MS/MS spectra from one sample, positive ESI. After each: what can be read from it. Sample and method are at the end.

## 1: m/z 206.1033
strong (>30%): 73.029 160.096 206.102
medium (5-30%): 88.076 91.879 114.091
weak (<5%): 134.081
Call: Likely formula C8H15NO5 ([M+H]+, ion C8H16NO5+). Class: Carboxylic acids and derivatives. Observed at 43.2 min.
Chance of each structure for C8H15NO5 [M+H]+: O=COCCN(CCO)CCOC=O (in silico), p=12% | something else, p=88%
Peak formulas, by exact mass: 73.029 C3H5O2+ | 88.076 C4H10NO+ | 114.091 C6H12NO+ (loss of C2H4O4) | 134.081 C5H12NO3+ (loss of C3H4O2) | 160.096 C7H14NO3+ (loss of CH2O2) | 206.102 precursor

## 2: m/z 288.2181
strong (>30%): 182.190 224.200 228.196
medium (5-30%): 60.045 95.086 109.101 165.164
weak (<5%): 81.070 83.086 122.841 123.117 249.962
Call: Composition C15H30NO4+; not identified further. Class: Carboxylic acids and derivatives. Observed at 43.2 min.
Peak formulas, by exact mass: 60.045 C2H6NO+ | 81.070 C6H9+ | 83.086 C6H11+ | 95.086 C7H11+ | 109.101 C8H13+ | 123.117 C9H15+ | 165.164 C12H21+ | 182.190 C12H24N+ | 224.200 C14H26NO+ (loss of CH2O2 + H2O) | 228.196 C13H26NO2+ (loss of C2H4O2)

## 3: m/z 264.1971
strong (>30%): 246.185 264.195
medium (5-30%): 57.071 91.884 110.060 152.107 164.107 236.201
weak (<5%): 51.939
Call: Likely formula C16H25NO2 ([M+H]+, ion C16H26NO2+). Observed at 43.2 min.
Chance of each structure for C16H25NO2 [M+H]+: CC(=CC(=O)CC(C)C)CCCC1=CCN(C)C1=O (in silico), p=14% | 3-undec-10-enoyl-3,4-dihydro-1H-pyridin-2-one, C=CCCCCCCCCC(=O)C1CC=CNC1=O, p=4% | something else, p=82%
Peak formulas, by exact mass: 57.071 C4H9+ | 110.060 C6H8NO+ | 152.107 C9H14NO+ | 164.107 C10H14NO+ | 236.201 C15H26NO+ (loss of CO) | 246.185 C16H24NO+ (loss of H2O) | 264.195 precursor

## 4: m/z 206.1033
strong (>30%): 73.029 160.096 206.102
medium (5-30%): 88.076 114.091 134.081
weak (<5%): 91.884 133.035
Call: Likely formula C8H15NO5 ([M+H]+, ion C8H16NO5+). Class: Carboxylic acids and derivatives. Observed at 43.2 min.
Chance of each structure for C8H15NO5 [M+H]+: O=COCCN(CCO)CCOC=O (in silico), p=12% | something else, p=88%
Peak formulas, by exact mass: 73.029 C3H5O2+ | 88.076 C4H10NO+ | 114.091 C6H12NO+ (loss of C2H4O4) | 134.081 C5H12NO3+ (loss of C3H4O2) | 160.096 C7H14NO3+ (loss of CH2O2) | 206.102 precursor

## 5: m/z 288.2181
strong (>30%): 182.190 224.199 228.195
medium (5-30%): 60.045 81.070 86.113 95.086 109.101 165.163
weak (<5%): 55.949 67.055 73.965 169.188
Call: Composition C15H30NO4+; not identified further. Class: Carboxylic acids and derivatives. Observed at 43.2 min.
Peak formulas, by exact mass: 60.045 C2H6NO+ | 67.055 C5H7+ | 81.070 C6H9+ | 95.086 C7H11+ | 109.101 C8H13+ | 165.163 C12H21+ | 182.190 C12H24N+ | 224.199 C14H26NO+ (loss of CH2O2 + H2O) | 228.195 C13H26NO2+ (loss of C2H4O2)

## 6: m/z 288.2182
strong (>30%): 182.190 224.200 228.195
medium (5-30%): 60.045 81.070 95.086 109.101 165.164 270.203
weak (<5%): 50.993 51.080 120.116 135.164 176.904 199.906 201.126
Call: Composition C15H30NO4+; not identified further. Class: Carboxylic acids and derivatives. Observed at 43.2 min.
Peak formulas, by exact mass: 60.045 C2H6NO+ | 81.070 C6H9+ | 95.086 C7H11+ | 109.101 C8H13+ | 165.164 C12H21+ | 182.190 C12H24N+ | 224.200 C14H26NO+ (loss of CH2O2 + H2O) | 228.195 C13H26NO2+ (loss of C2H4O2)

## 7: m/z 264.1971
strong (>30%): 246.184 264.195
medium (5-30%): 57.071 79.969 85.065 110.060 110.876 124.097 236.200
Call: Likely formula C16H25NO2 ([M+H]+, ion C16H26NO2+). Observed at 43.3 min.
Chance of each structure for C16H25NO2 [M+H]+: CC(=CC(=O)CC(C)C)CCCC1=CCN(C)C1=O (in silico), p=14% | 3-undec-10-enoyl-3,4-dihydro-1H-pyridin-2-one, C=CCCCCCCCCC(=O)C1CC=CNC1=O, p=4% | something else, p=82%
Peak formulas, by exact mass: 57.071 C4H9+ | 85.065 C5H9O+ | 110.060 C6H8NO+ | 236.200 C15H26NO+ (loss of CO) | 246.184 C16H24NO+ (loss of H2O) | 264.195 precursor

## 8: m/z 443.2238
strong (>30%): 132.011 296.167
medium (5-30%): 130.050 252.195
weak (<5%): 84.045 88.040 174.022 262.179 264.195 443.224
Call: Unknown. Observed at 43.3 min.

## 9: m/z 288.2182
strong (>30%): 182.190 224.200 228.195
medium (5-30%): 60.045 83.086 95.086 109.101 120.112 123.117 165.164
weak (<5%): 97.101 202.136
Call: Composition C15H30NO4+; not identified further. Class: Carboxylic acids and derivatives. Observed at 43.3 min.
Peak formulas, by exact mass: 60.045 C2H6NO+ | 83.086 C6H11+ | 95.086 C7H11+ | 97.101 C7H13+ | 109.101 C8H13+ | 123.117 C9H15+ | 165.164 C12H21+ | 182.190 C12H24N+ | 224.200 C14H26NO+ (loss of CH2O2 + H2O) | 228.195 C13H26NO2+ (loss of C2H4O2)

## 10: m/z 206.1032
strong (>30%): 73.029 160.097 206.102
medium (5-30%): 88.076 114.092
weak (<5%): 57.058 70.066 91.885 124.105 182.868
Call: Likely formula C8H15NO5 ([M+H]+, ion C8H16NO5+). Class: Carboxylic acids and derivatives. Observed at 43.3 min.
Chance of each structure for C8H15NO5 [M+H]+: O=COCCN(CCO)CCOC=O (in silico), p=12% | something else, p=88%
Peak formulas, by exact mass: 73.029 C3H5O2+ | 88.076 C4H10NO+ | 114.092 C6H12NO+ (loss of C2H4O4) | 160.097 C7H14NO3+ (loss of CH2O2) | 206.102 precursor

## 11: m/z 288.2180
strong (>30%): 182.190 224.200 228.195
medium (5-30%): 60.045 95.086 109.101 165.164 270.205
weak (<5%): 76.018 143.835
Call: Composition C15H30NO4+; not identified further. Class: Carboxylic acids and derivatives. Observed at 43.3 min.
Peak formulas, by exact mass: 60.045 C2H6NO+ | 95.086 C7H11+ | 109.101 C8H13+ | 165.164 C12H21+ | 182.190 C12H24N+ | 224.200 C14H26NO+ (loss of CH2O2 + H2O) | 228.195 C13H26NO2+ (loss of C2H4O2) | 270.205 C15H28NO3+ (loss of H2O)

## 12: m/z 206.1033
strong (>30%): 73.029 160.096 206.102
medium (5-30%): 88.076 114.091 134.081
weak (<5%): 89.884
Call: Likely formula C8H15NO5 ([M+H]+, ion C8H16NO5+). Class: Carboxylic acids and derivatives. Observed at 43.3 min.
Chance of each structure for C8H15NO5 [M+H]+: O=COCCN(CCO)CCOC=O (in silico), p=12% | something else, p=88%
Peak formulas, by exact mass: 73.029 C3H5O2+ | 88.076 C4H10NO+ | 114.091 C6H12NO+ (loss of C2H4O4) | 134.081 C5H12NO3+ (loss of C3H4O2) | 160.096 C7H14NO3+ (loss of CH2O2) | 206.102 precursor

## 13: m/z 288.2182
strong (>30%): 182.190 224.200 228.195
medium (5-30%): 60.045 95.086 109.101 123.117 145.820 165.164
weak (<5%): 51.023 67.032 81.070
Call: Composition C15H30NO4+; not identified further. Class: Carboxylic acids and derivatives. Observed at 43.3 min.
Peak formulas, by exact mass: 60.045 C2H6NO+ | 81.070 C6H9+ | 95.086 C7H11+ | 109.101 C8H13+ | 123.117 C9H15+ | 165.164 C12H21+ | 182.190 C12H24N+ | 224.200 C14H26NO+ (loss of CH2O2 + H2O) | 228.195 C13H26NO2+ (loss of C2H4O2)

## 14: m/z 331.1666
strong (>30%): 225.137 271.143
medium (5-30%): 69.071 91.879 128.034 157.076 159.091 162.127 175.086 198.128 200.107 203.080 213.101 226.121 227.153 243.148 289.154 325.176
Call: Likely formula C18H22N2O4 ([M+H]+, ion C18H23N2O4+). Observed at 43.3 min.
Peak formulas, by exact mass: 69.071 C5H9+ | 128.034 C5H6NO3+ | 157.076 C10H9N2+ | 159.091 C10H11N2+ | 162.127 C11H16N+ | 175.086 C10H11N2O+ | 198.128 C14H16N+ | 200.107 C13H14NO+ | 203.080 C11H11N2O2+ | 213.101 C13H13N2O+ | 225.137 C15H17N2+ | 226.121 C15H16NO+ | 227.153 C15H19N2+ | 243.148 C15H19N2O+ (loss of C3H4O3) | 271.143 C16H19N2O2+ (loss of C2H4O2) | 289.154 C16H21N2O3+ (loss of C2H2O)

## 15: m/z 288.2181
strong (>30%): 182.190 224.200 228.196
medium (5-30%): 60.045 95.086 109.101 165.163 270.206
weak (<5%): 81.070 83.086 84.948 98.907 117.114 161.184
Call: Composition C15H30NO4+; not identified further. Class: Carboxylic acids and derivatives. Observed at 43.3 min.
Peak formulas, by exact mass: 60.045 C2H6NO+ | 81.070 C6H9+ | 83.086 C6H11+ | 95.086 C7H11+ | 109.101 C8H13+ | 165.163 C12H21+ | 182.190 C12H24N+ | 224.200 C14H26NO+ (loss of CH2O2 + H2O) | 228.196 C13H26NO2+ (loss of C2H4O2) | 270.206 C15H28NO3+ (loss of H2O)

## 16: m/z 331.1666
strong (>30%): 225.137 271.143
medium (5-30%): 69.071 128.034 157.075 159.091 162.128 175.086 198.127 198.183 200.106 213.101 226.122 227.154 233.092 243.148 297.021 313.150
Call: Likely formula C18H22N2O4 ([M+H]+, ion C18H23N2O4+). Observed at 43.4 min.
Peak formulas, by exact mass: 69.071 C5H9+ | 128.034 C5H6NO3+ | 157.075 C10H9N2+ | 159.091 C10H11N2+ | 162.128 C11H16N+ | 175.086 C10H11N2O+ | 198.127 C14H16N+ | 200.106 C13H14NO+ | 213.101 C13H13N2O+ | 225.137 C15H17N2+ | 226.122 C15H16NO+ | 227.154 C15H19N2+ | 233.092 C12H13N2O3+ (loss of C6H10O) | 243.148 C15H19N2O+ (loss of C3H4O3) | 271.143 C16H19N2O2+ (loss of C2H4O2)

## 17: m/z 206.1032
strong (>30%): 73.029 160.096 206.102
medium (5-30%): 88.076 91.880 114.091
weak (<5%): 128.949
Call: Likely formula C8H15NO5 ([M+H]+, ion C8H16NO5+). Class: Carboxylic acids and derivatives. Observed at 43.4 min.
Chance of each structure for C8H15NO5 [M+H]+: O=COCCN(CCO)CCOC=O (in silico), p=12% | something else, p=88%
Peak formulas, by exact mass: 73.029 C3H5O2+ | 88.076 C4H10NO+ | 114.091 C6H12NO+ (loss of C2H4O4) | 160.096 C7H14NO3+ (loss of CH2O2) | 206.102 precursor

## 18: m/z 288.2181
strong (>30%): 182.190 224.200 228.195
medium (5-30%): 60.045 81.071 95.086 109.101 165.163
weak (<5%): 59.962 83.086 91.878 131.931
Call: Composition C15H30NO4+; not identified further. Class: Carboxylic acids and derivatives. Observed at 43.4 min.
Peak formulas, by exact mass: 60.045 C2H6NO+ | 81.071 C6H9+ | 95.086 C7H11+ | 109.101 C8H13+ | 165.163 C12H21+ | 182.190 C12H24N+ | 224.200 C14H26NO+ (loss of CH2O2 + H2O) | 228.195 C13H26NO2+ (loss of C2H4O2)

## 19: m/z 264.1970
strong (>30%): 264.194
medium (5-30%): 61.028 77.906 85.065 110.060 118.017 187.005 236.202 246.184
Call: Composition C16H26NO2+; not identified further. Observed at 43.4 min.
Peak formulas, by exact mass: 61.028 C2H5O2+ | 85.065 C5H9O+ | 110.060 C6H8NO+ | 236.202 C15H26NO+ (loss of CO) | 246.184 C16H24NO+ (loss of H2O) | 264.194 precursor

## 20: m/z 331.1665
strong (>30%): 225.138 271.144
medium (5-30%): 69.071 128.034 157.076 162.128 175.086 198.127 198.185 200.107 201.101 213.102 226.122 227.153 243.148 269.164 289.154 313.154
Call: Likely formula C18H22N2O4 ([M+H]+, ion C18H23N2O4+). Observed at 43.4 min.
Peak formulas, by exact mass: 69.071 C5H9+ | 128.034 C5H6NO3+ | 157.076 C10H9N2+ | 162.128 C11H16N+ | 175.086 C10H11N2O+ | 198.127 C14H16N+ | 200.107 C13H14NO+ | 201.101 C12H13N2O+ | 213.102 C13H13N2O+ | 225.138 C15H17N2+ | 226.122 C15H16NO+ | 227.153 C15H19N2+ | 243.148 C15H19N2O+ (loss of C3H4O3) | 269.164 C17H21N2O+ (loss of CH2O3) | 271.144 C16H19N2O2+ (loss of C2H4O2) | 289.154 C16H21N2O3+ (loss of C2H2O) | 313.154 C18H21N2O3+ (loss of H2O)

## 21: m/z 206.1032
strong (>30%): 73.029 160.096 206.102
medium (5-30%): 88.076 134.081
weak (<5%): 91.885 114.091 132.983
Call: Likely formula C8H15NO5 ([M+H]+, ion C8H16NO5+). Class: Carboxylic acids and derivatives. Observed at 43.4 min.
Chance of each structure for C8H15NO5 [M+H]+: O=COCCN(CCO)CCOC=O (in silico), p=12% | something else, p=88%
Peak formulas, by exact mass: 73.029 C3H5O2+ | 88.076 C4H10NO+ | 114.091 C6H12NO+ (loss of C2H4O4) | 134.081 C5H12NO3+ (loss of C3H4O2) | 160.096 C7H14NO3+ (loss of CH2O2) | 206.102 precursor

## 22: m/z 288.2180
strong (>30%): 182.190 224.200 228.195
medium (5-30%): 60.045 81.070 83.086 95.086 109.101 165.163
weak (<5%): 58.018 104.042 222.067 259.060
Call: Composition C15H30NO4+; not identified further. Class: Carboxylic acids and derivatives. Observed at 43.4 min.
Peak formulas, by exact mass: 60.045 C2H6NO+ | 81.070 C6H9+ | 83.086 C6H11+ | 95.086 C7H11+ | 109.101 C8H13+ | 165.163 C12H21+ | 182.190 C12H24N+ | 224.200 C14H26NO+ (loss of CH2O2 + H2O) | 228.195 C13H26NO2+ (loss of C2H4O2)

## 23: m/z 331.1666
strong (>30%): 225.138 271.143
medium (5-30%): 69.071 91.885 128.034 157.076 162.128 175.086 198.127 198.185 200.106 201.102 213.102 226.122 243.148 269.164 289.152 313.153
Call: Likely formula C18H22N2O4 ([M+H]+, ion C18H23N2O4+). Observed at 43.4 min.
Peak formulas, by exact mass: 69.071 C5H9+ | 128.034 C5H6NO3+ | 157.076 C10H9N2+ | 162.128 C11H16N+ | 175.086 C10H11N2O+ | 198.127 C14H16N+ | 200.106 C13H14NO+ | 201.102 C12H13N2O+ | 213.102 C13H13N2O+ | 225.138 C15H17N2+ | 226.122 C15H16NO+ | 243.148 C15H19N2O+ (loss of C3H4O3) | 269.164 C17H21N2O+ (loss of CH2O3) | 271.143 C16H19N2O2+ (loss of C2H4O2) | 289.152 C16H21N2O3+ (loss of C2H2O) | 313.153 C18H21N2O3+ (loss of H2O)

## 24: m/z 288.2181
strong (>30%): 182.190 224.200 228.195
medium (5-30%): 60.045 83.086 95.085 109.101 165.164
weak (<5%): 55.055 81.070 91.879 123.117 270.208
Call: Composition C15H30NO4+; not identified further. Class: Carboxylic acids and derivatives. Observed at 43.4 min.
Peak formulas, by exact mass: 60.045 C2H6NO+ | 81.070 C6H9+ | 83.086 C6H11+ | 95.085 C7H11+ | 109.101 C8H13+ | 123.117 C9H15+ | 165.164 C12H21+ | 182.190 C12H24N+ | 224.200 C14H26NO+ (loss of CH2O2 + H2O) | 228.195 C13H26NO2+ (loss of C2H4O2) | 270.208 C15H28NO3+ (loss of H2O)

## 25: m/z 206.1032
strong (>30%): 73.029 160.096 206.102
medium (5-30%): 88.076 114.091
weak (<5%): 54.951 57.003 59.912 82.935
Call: Likely formula C8H15NO5 ([M+H]+, ion C8H16NO5+). Class: Carboxylic acids and derivatives. Observed at 43.4 min.
Chance of each structure for C8H15NO5 [M+H]+: O=COCCN(CCO)CCOC=O (in silico), p=12% | something else, p=88%
Peak formulas, by exact mass: 73.029 C3H5O2+ | 88.076 C4H10NO+ | 114.091 C6H12NO+ (loss of C2H4O4) | 160.096 C7H14NO3+ (loss of CH2O2) | 206.102 precursor

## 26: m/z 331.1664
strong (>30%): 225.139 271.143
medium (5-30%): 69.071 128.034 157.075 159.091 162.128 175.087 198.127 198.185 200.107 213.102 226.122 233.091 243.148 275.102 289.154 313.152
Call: Likely formula C18H22N2O4 ([M+H]+, ion C18H23N2O4+). Observed at 43.4 min.
Peak formulas, by exact mass: 69.071 C5H9+ | 128.034 C5H6NO3+ | 157.075 C10H9N2+ | 159.091 C10H11N2+ | 162.128 C11H16N+ | 175.087 C10H11N2O+ | 198.127 C14H16N+ | 200.107 C13H14NO+ | 213.102 C13H13N2O+ | 225.139 C15H17N2+ | 226.122 C15H16NO+ | 233.091 C12H13N2O3+ (loss of C6H10O) | 243.148 C15H19N2O+ (loss of C3H4O3) | 271.143 C16H19N2O2+ (loss of C2H4O2) | 275.102 C14H15N2O4+ (loss of C4H8) | 289.154 C16H21N2O3+ (loss of C2H2O) | 313.152 C18H21N2O3+ (loss of H2O)

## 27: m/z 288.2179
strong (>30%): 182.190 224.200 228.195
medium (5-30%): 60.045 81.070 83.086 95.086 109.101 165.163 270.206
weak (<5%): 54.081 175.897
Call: Composition C15H30NO4+; not identified further. Class: Carboxylic acids and derivatives. Observed at 43.4 min.
Peak formulas, by exact mass: 60.045 C2H6NO+ | 81.070 C6H9+ | 83.086 C6H11+ | 95.086 C7H11+ | 109.101 C8H13+ | 165.163 C12H21+ | 182.190 C12H24N+ | 224.200 C14H26NO+ (loss of CH2O2 + H2O) | 228.195 C13H26NO2+ (loss of C2H4O2) | 270.206 C15H28NO3+ (loss of H2O)

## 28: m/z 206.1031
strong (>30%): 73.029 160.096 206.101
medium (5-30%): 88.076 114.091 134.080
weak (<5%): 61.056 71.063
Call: Likely formula C8H15NO5 ([M+H]+, ion C8H16NO5+). Class: Carboxylic acids and derivatives. Observed at 43.4 min.
Chance of each structure for C8H15NO5 [M+H]+: O=COCCN(CCO)CCOC=O (in silico), p=12% | something else, p=88%
Peak formulas, by exact mass: 73.029 C3H5O2+ | 88.076 C4H10NO+ | 114.091 C6H12NO+ (loss of C2H4O4) | 134.080 C5H12NO3+ (loss of C3H4O2) | 160.096 C7H14NO3+ (loss of CH2O2) | 206.101 precursor

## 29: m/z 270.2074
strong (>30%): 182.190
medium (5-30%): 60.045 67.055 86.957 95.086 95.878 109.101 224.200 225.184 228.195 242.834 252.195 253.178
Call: Likely formula C15H27NO3 ([M+H]+, ion C15H28NO3+). Class: Carboxylic acids and derivatives. Observed at 43.4 min.
Chance of each structure for C15H27NO3 [M+H]+: 1-acetamidocyclododecane-1-carboxylic acid, CC(=O)NC1(C(=O)O)CCCCCCCCCCC1, p=31% | CCCCCCCCC=CCC(NC(C)=O)C(=O)O (in silico), p=6% | something else, p=63%
Peak formulas, by exact mass: 60.045 C2H6NO+ | 67.055 C5H7+ | 95.086 C7H11+ | 109.101 C8H13+ | 182.190 C12H24N+ (loss of C3H4O3) | 224.200 C14H26NO+ (loss of CH2O2) | 225.184 C14H25O2+ (loss of CH3NO) | 228.195 C13H26NO2+ (loss of C2H2O) | 252.195 C15H26NO2+ (loss of H2O) | 253.178 C15H25O3+ (loss of NH3)

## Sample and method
Organism: Streptomyces coelicolor
Instrument: Diones UltiMate 3000
Preparation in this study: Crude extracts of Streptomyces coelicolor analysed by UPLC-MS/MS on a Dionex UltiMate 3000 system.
Project: Streptomyces data August 2019
Accession: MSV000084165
